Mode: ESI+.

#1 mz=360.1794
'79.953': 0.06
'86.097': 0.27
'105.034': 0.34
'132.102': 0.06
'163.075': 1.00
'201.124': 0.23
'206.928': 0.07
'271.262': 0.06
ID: Composition C20H26NO5+; not identified further. RT 7.3 min.
Peaks: 105.034 C7H5O+; 163.075 C10H11O2+

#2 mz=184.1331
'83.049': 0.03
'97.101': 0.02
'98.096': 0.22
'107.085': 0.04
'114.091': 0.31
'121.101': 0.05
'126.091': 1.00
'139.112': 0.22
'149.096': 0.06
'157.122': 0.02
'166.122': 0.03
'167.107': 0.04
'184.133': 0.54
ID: Composition C10H18NO2+; not identified further. RT 7.3 min.
Peaks: 98.096 C6H12N+; 107.085 C8H11+; 114.091 C6H12NO+; 121.101 C9H13+; 126.091 C7H12NO+; 139.112 C9H15O+; 149.096 C10H13O+; 184.133 C10H18NO2+ (precursor)

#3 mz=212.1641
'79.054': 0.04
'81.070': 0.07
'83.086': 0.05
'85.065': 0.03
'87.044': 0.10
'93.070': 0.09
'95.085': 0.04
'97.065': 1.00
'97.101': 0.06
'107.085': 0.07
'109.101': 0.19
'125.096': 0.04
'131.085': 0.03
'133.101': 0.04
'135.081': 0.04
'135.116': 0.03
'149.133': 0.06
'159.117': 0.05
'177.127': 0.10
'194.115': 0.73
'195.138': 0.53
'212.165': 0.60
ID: Composition C12H22NO2+; not identified further. RT 7.3 min.
Peaks: 79.054 C6H7+; 81.070 C6H9+; 83.086 C6H11+; 87.044 C4H7O2+; 93.070 C7H9+; 95.085 C7H11+; 97.065 C6H9O+; 97.101 C7H13+; 107.085 C8H11+; 109.101 C8H13+; 133.101 C10H13+; 135.081 C9H11O+; 149.133 C11H17+; 159.117 C12H15+; 177.127 C12H17O+; 195.138 C12H19O2+; 212.165 C12H22NO2+ (precursor)

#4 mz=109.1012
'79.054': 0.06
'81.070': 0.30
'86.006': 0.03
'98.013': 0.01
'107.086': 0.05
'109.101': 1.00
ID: Composition C8H13+; not identified further. RT 7.3 min.
Peaks: 79.054 C6H7+; 81.070 C6H9+; 109.101 C8H13+ (precursor)

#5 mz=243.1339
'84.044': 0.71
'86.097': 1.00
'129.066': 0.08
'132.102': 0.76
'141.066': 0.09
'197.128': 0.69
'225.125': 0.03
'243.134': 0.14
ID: C11H19N2O4+; most likely C11H18N2O4 as [M+H]+. No structure assigned. RT 7.4 min.
Peaks: 84.044 C4H6NO+; 86.097 C5H12N+; 129.066 C5H9N2O2+; 132.102 C6H14NO2+; 141.066 C6H9N2O2+; 197.128 C10H17N2O2+; 243.134 C11H19N2O4+ (precursor)
Structure candidates for C11H18N2O4 [M+H]+, most likely first: 3-(5-butan-2-yl-3,6-dioxopiperazin-2-yl)propanoic acid, CCC(C)C1NC(=O)C(CCC(=O)O)NC1=O 0.07; PyroglutamylIsoleucine, CCC(C)C(NC(=O)C1CCC(=O)N1)C(=O)O 0.06; Pyroglutamylleucine, CC(C)CC(NC(=O)C1CCC(=O)N1)C(=O)O 0.05; other 0.82

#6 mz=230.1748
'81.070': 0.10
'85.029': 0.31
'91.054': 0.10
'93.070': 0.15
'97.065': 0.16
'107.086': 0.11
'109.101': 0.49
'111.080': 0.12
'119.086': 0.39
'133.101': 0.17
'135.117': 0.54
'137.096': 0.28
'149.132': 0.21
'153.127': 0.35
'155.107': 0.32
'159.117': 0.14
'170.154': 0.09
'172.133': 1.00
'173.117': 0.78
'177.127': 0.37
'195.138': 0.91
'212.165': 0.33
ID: Composition C12H24NO3+; not identified further. RT 7.4 min.
Peaks: 81.070 C6H9+; 85.029 C4H5O2+; 91.054 C7H7+; 93.070 C7H9+; 97.065 C6H9O+; 107.086 C8H11+; 109.101 C8H13+; 111.080 C7H11O+; 119.086 C9H11+; 133.101 C10H13+; 135.117 C10H15+; 137.096 C9H13O+; 149.132 C11H17+; 153.127 C10H17O+; 155.107 C9H15O2+; 159.117 C12H15+; 170.154 C10H20NO+; 172.133 C9H18NO2+; 173.117 C9H17O3+; 177.127 C12H17O+; 195.138 C12H19O2+; 212.165 C12H22NO2+

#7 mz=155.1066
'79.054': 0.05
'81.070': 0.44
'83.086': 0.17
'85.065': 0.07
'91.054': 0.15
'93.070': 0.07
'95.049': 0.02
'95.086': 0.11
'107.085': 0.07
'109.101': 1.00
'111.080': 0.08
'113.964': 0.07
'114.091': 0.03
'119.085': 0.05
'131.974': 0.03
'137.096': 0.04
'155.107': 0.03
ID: Composition C9H15O2+; not identified further. RT 7.4 min.
Peaks: 79.054 C6H7+; 81.070 C6H9+; 83.086 C6H11+; 85.065 C5H9O+; 91.054 C7H7+; 93.070 C7H9+; 95.086 C7H11+; 107.085 C8H11+; 109.101 C8H13+; 111.080 C7H11O+; 119.085 C9H11+; 155.107 C9H15O2+ (precursor)

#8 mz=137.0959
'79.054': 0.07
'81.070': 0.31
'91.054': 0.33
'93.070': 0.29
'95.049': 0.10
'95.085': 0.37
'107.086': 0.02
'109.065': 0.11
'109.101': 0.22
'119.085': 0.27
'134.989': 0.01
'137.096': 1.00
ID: Composition C9H13O+; not identified further. Possibly an in-source product of scan 6. RT 7.4 min.
Peaks: 79.054 C6H7+; 81.070 C6H9+; 91.054 C7H7+; 93.070 C7H9+; 95.049 C6H7O+; 95.085 C7H11+; 107.086 C8H11+; 109.065 C7H9O+; 109.101 C8H13+; 119.085 C9H11+; 137.096 C9H13O+ (precursor)

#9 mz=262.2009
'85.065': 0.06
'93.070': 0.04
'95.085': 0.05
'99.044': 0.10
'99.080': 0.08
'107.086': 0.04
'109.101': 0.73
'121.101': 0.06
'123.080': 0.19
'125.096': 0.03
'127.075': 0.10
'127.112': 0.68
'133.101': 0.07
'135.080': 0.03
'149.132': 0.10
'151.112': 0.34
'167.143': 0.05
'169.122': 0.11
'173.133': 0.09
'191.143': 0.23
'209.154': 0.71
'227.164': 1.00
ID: C13H28NO4+; most likely C13H24O4 as [M+NH4]+. No structure assigned. RT 7.5 min.
Peaks: 85.065 C5H9O+; 95.085 C7H11+; 99.044 C5H7O2+; 99.080 C6H11O+; 109.101 C8H13+; 121.101 C9H13+; 123.080 C8H11O+; 127.075 C7H11O2+; 127.112 C8H15O+; 133.101 C10H13+; 149.132 C11H17+; 151.112 C10H15O+; 167.143 C11H19O+; 169.122 C10H17O2+; 173.133 C13H17+; 191.143 C13H19O+; 209.154 C13H21O2+; 227.164 C13H23O3+
Structure candidates for C13H24O4 [M+NH4]+, most likely first: CC(=O)CCC(O)C1(C)CCC(C(C)(C)O)O1 0.11; other 0.89

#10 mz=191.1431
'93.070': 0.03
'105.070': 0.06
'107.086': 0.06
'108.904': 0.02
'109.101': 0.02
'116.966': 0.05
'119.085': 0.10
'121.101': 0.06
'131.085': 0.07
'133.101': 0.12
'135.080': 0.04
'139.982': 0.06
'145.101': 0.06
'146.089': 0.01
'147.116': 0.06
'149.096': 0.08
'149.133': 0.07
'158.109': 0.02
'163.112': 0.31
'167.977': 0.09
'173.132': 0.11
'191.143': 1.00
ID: Composition C13H19O+; not identified further. May be an in-source fragment of scan 9. RT 7.5 min.
Peaks: 93.070 C7H9+; 105.070 C8H9+; 107.086 C8H11+; 109.101 C8H13+; 119.085 C9H11+; 121.101 C9H13+; 131.085 C10H11+; 133.101 C10H13+; 135.080 C9H11O+; 145.101 C11H13+; 147.116 C11H15+; 149.096 C10H13O+; 149.133 C11H17+; 163.112 C11H15O+; 173.132 C13H17+; 191.143 C13H19O+ (precursor)

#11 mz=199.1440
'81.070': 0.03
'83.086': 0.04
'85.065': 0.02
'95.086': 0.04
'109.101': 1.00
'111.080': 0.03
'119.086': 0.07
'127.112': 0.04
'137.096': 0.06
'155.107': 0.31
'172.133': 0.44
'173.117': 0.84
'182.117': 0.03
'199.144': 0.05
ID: Composition C10H19N2O2+; not identified further. RT 7.5 min.
Peaks: 95.086 C7H11+; 109.101 C8H13+; 119.086 C9H11+; 137.096 C9H13O+; 155.107 C9H15O2+; 172.133 C9H18NO2+; 199.144 C10H19N2O2+ (precursor)

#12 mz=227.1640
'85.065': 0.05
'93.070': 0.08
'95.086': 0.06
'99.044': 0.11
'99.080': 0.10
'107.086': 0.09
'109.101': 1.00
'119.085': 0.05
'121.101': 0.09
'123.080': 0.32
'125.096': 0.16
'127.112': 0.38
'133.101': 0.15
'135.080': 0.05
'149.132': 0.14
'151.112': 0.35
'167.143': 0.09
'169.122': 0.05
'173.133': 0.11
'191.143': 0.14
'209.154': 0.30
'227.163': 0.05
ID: Composition C13H23O3+; not identified further. RT 7.5 min.
Peaks: 85.065 C5H9O+; 93.070 C7H9+; 95.086 C7H11+; 99.044 C5H7O2+; 99.080 C6H11O+; 107.086 C8H11+; 109.101 C8H13+; 119.085 C9H11+; 121.101 C9H13+; 123.080 C8H11O+; 125.096 C8H13O+; 127.112 C8H15O+; 133.101 C10H13+; 149.132 C11H17+; 151.112 C10H15O+; 167.143 C11H19O+; 169.122 C10H17O2+; 173.133 C13H17+; 191.143 C13H19O+; 209.154 C13H21O2+; 227.163 C13H23O3+ (precursor)

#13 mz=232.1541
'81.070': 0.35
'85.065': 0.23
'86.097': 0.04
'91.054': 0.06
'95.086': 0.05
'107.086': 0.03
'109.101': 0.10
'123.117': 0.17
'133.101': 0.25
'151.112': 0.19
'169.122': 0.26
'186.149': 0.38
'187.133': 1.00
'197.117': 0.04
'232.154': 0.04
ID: Composition C11H22NO4+; not identified further. RT 7.6 min.
Peaks: 81.070 C6H9+; 85.065 C5H9O+; 91.054 C7H7+; 95.086 C7H11+; 109.101 C8H13+; 123.117 C9H15+; 133.101 C10H13+; 151.112 C10H15O+; 169.122 C10H17O2+; 186.149 C10H20NO2+; 187.133 C10H19O3+; 197.117 C11H17O3+; 232.154 C11H22NO4+ (precursor)

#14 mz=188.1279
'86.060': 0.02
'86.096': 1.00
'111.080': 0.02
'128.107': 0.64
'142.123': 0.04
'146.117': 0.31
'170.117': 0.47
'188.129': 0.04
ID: C9H18NO3+; most likely C9H17NO3 as [M+H]+. No structure assigned. RT 7.7 min.
Peaks: 86.096 C5H12N+; 128.107 C7H14NO+; 142.123 C8H16NO+; 146.117 C7H16NO2+; 170.117 C9H16NO2+; 188.129 C9H18NO3+ (precursor)

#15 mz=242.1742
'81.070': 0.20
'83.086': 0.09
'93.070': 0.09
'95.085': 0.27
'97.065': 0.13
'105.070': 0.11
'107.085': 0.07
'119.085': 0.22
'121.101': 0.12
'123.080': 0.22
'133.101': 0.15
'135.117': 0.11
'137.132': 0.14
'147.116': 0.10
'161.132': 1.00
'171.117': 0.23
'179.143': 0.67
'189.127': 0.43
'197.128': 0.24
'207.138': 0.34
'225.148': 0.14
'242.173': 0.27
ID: Composition C13H24NO3+; not identified further. RT 7.7 min.
Peaks: 81.070 C6H9+; 83.086 C6H11+; 93.070 C7H9+; 95.085 C7H11+; 97.065 C6H9O+; 105.070 C8H9+; 107.085 C8H11+; 119.085 C9H11+; 121.101 C9H13+; 123.080 C8H11O+; 133.101 C10H13+; 135.117 C10H15+; 137.132 C10H17+; 147.116 C11H15+; 161.132 C12H17+; 171.117 C13H15+; 179.143 C12H19O+; 189.127 C13H17O+; 207.138 C13H19O2+; 225.148 C13H21O3+; 242.173 C13H24NO3+ (precursor)

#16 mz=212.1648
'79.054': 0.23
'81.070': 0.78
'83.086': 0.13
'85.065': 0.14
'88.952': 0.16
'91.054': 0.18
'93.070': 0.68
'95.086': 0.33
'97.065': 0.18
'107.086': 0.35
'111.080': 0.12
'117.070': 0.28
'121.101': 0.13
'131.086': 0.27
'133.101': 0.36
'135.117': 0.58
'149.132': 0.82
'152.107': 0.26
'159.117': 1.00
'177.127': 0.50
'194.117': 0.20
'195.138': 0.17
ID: Composition C12H22NO2+; not identified further. RT 7.7 min.
Peaks: 79.054 C6H7+; 81.070 C6H9+; 83.086 C6H11+; 85.065 C5H9O+; 91.054 C7H7+; 93.070 C7H9+; 95.086 C7H11+; 97.065 C6H9O+; 107.086 C8H11+; 111.080 C7H11O+; 117.070 C9H9+; 121.101 C9H13+; 131.086 C10H11+; 133.101 C10H13+; 135.117 C10H15+; 149.132 C11H17+; 152.107 C9H14NO+; 159.117 C12H15+; 177.127 C12H17O+; 195.138 C12H19O2+

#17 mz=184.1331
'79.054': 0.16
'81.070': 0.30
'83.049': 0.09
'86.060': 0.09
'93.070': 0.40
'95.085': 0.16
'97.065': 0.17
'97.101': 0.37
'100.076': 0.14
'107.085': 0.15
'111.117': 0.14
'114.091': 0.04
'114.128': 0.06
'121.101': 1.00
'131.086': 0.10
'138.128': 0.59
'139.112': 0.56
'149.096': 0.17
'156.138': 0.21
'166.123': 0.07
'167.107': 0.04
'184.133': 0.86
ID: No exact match. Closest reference: Sebacic acid, O=C(O)CCCCCCCCC(=O)O ([M+H-H2O]+ 185.1172), shifted by -0.9840 (+HN -O). Ion formula C10H18NO2+. The scaffold is a hypothesis. RT 7.7 min.
Peaks: 79.054 C6H7+; 81.070 C6H9+; 83.049 C5H7O+; 93.070 C7H9+; 95.085 C7H11+; 97.065 C6H9O+; 97.101 C7H13+; 107.085 C8H11+; 111.117 C8H15+; 121.101 C9H13+; 131.086 C10H11+; 138.128 C9H16N+; 139.112 C9H15O+; 149.096 C10H13O+; 156.138 C9H18NO+; 166.123 C10H16NO+; 167.107 C10H15O2+; 184.133 C10H18NO2+ (precursor)

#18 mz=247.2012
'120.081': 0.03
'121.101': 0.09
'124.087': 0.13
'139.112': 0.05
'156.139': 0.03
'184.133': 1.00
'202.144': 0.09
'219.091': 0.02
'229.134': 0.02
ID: Composition C12H27N2O3+; not identified further. RT 7.8 min.
Peaks: 121.101 C9H13+; 139.112 C9H15O+; 184.133 C10H18NO2+; 202.144 C10H20NO3+

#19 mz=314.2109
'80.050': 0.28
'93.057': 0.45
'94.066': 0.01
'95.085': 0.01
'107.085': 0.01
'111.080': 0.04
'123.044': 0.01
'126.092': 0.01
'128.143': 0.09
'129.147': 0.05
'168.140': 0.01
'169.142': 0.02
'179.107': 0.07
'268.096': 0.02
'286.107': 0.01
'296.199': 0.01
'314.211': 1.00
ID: C20H28NO2+; most likely C20H27NO2 as [M+H]+. No structure assigned. RT 7.8 min.
Peaks: 80.050 C5H6N+; 93.057 C6H7N+•; 111.080 C7H11O+; 128.143 C8H18N+; 179.107 C11H15O2+; 314.211 C20H28NO2+ (precursor)
Structure candidates for C20H27NO2 [M+H]+, most likely first: 4-[(4-octoxyphenoxy)methyl]pyridine, CCCCCCCCOc1ccc(OCc2ccncc2)cc1 0.16; other 0.84

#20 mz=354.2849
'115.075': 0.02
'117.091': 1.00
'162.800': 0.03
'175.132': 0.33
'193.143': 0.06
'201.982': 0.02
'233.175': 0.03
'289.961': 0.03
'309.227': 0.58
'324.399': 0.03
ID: C17H40NO6+; most likely C17H36O6 as [M+NH4]+. No structure assigned. Likely class: Organooxygen compounds. RT 7.8 min.
Peaks: 117.091 C6H13O2+; 175.132 C9H19O3+; 193.143 C9H21O4+; 309.227 C15H33O6+
Structure candidates for C17H36O6 [M+NH4]+, most likely first: CCOCC(C)OCC(C)OCC(C)OCC(C)OCC(C)O 0.43; CCOC(C)COC(C)COC(C)COC(C)COC(C)CO 0.11; CCOCCCOCCCOCCCOCCCOCCCO (in silico) 0.03; other 0.43

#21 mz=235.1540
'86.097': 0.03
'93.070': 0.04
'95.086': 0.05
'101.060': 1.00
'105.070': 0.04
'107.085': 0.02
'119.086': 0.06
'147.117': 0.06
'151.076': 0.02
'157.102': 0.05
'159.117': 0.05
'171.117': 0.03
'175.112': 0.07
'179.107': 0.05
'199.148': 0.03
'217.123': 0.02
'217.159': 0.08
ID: C11H23O5+; most likely C11H22O5 as [M+H]+. No structure assigned. RT 7.8 min.
Peaks: 93.070 C7H9+; 95.086 C7H11+; 101.060 C5H9O2+; 105.070 C8H9+; 119.086 C9H11+

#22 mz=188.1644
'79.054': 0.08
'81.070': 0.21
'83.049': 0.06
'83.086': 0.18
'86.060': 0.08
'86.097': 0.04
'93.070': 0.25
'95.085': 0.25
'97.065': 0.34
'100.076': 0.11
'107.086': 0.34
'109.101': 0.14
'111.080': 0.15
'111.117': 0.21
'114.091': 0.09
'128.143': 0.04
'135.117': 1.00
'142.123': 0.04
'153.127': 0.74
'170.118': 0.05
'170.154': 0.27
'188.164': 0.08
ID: Composition C10H22NO2+; not identified further. RT 7.8 min.
Peaks: 79.054 C6H7+; 81.070 C6H9+; 83.049 C5H7O+; 83.086 C6H11+; 86.060 C4H8NO+; 93.070 C7H9+; 95.085 C7H11+; 97.065 C6H9O+; 100.076 C5H10NO+; 107.086 C8H11+; 109.101 C8H13+; 111.080 C7H11O+; 111.117 C8H15+; 114.091 C6H12NO+; 128.143 C8H18N+; 135.117 C10H15+; 153.127 C10H17O+; 170.154 C10H20NO+; 188.164 C10H22NO2+ (precursor)

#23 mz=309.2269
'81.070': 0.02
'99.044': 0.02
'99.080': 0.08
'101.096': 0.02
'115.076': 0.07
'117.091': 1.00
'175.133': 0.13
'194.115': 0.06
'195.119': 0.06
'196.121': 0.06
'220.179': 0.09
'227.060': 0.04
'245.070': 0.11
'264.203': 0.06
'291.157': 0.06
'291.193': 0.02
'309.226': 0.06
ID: C15H33O6+; most likely C15H32O6 as [M+H]+. No structure assigned. RT 7.8 min.
Peaks: 99.080 C6H11O+; 115.076 C6H11O2+; 117.091 C6H13O2+; 175.133 C9H19O3+; 309.226 C15H33O6+ (precursor)
Structure candidates for C15H32O6 [M+H]+, most likely first: OCCCOCCCOCCCOCCCOCCCO 0.09; PPG (5), CC(O)COC(C)COC(C)COC(C)COC(C)CO 0.06; other 0.85

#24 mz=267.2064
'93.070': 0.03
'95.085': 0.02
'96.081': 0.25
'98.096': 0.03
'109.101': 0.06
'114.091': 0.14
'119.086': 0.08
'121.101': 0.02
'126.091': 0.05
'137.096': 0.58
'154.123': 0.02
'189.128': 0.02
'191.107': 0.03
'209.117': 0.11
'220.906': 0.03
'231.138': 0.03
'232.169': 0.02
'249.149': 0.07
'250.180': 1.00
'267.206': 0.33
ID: Composition C15H27N2O2+; not identified further. RT 7.8 min.
Peaks: 96.081 C6H10N+; 109.101 C8H13+; 114.091 C6H12NO+; 119.086 C9H11+; 126.091 C7H12NO+; 137.096 C9H13O+; 250.180 C15H24NO2+; 267.206 C15H27N2O2+ (precursor)

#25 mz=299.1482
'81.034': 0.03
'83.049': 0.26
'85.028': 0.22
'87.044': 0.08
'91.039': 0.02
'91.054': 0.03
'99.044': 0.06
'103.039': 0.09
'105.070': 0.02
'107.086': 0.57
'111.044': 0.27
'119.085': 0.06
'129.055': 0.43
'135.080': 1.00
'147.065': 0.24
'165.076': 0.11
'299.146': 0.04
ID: C15H23O6+; most likely C15H22O6 as [M+H]+. No structure assigned. RT 7.9 min.
Peaks: 83.049 C5H7O+; 85.028 C4H5O2+; 87.044 C4H7O2+; 99.044 C5H7O2+; 103.039 C4H7O3+; 107.086 C8H11+; 111.044 C6H7O2+; 119.085 C9H11+; 129.055 C6H9O3+; 135.080 C9H11O+; 147.065 C6H11O4+; 165.076 C6H13O5+; 299.146 C15H23O6+ (precursor)
Structure candidates for C15H22O6 [M+H]+, most likely first: Cc1ccc(C2OCC(O)C(C(O)C(O)CO)O2)cc1C 0.15; Cc1ccc(C2OC(CO)C(O)C(C(O)CO)O2)cc1C 0.08; Cc1ccc(C2OCC(O)C(C(O)C(O)CO)O2)c(C)c1 0.06; other 0.71
